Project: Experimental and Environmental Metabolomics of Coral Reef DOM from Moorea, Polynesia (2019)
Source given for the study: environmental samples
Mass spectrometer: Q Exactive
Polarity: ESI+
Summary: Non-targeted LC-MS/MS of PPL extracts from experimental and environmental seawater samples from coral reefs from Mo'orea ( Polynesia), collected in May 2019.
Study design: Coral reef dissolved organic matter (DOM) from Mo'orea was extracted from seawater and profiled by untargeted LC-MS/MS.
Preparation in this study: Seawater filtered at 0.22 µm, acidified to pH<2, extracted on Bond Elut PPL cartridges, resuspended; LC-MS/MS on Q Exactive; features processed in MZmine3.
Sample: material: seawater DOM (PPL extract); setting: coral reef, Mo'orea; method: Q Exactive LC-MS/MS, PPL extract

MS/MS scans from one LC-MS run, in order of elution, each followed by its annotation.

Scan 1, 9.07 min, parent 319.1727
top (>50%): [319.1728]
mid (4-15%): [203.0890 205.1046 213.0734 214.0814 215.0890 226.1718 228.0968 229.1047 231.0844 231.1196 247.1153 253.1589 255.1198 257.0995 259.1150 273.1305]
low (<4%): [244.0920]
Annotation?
Ion C19H27O2S+; neutral C19H26O2S, RDBE 7; structure open.

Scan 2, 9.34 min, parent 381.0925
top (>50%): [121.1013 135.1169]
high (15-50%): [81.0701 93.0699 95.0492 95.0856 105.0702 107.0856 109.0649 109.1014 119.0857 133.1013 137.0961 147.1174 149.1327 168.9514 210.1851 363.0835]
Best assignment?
Best formula C16H16N2O9 as [M+H]+; not identified further.

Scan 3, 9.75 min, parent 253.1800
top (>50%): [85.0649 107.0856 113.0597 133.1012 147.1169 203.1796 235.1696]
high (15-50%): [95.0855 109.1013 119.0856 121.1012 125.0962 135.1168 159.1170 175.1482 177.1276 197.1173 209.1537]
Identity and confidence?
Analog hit: b-Caryophyllene oxide | C=C1CCC2OC2(C)CCC2C1CC2(C)C | [M+H]+ | delta +31.9898 | +O2. That gives C15H24O3 ([M+H]+). The link is tentative.

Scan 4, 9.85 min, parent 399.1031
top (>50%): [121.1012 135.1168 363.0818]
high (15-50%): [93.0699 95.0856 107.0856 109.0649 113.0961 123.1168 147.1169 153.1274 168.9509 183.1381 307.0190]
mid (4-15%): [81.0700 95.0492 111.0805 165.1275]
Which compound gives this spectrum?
Best formula C16H18N2O10 as [M+H]+; not identified further.

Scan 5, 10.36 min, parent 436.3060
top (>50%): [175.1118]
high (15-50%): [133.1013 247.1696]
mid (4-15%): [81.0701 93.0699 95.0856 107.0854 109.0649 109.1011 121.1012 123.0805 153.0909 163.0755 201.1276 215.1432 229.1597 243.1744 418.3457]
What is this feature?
Best ion formula, uncertain: C25H42NO5+.

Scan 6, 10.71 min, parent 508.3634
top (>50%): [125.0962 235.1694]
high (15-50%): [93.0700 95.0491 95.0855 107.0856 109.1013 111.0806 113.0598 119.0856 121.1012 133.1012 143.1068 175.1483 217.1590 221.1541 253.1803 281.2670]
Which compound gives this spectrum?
Ion formula C29H50NO6+; adduct and structure open.

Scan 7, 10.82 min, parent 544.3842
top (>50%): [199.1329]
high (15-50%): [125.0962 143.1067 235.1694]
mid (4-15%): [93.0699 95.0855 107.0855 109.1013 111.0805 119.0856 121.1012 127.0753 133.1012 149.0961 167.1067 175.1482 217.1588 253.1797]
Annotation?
Ion C29H54NO8+, likely [M+NH4]+ of C29H50O8; structure open.
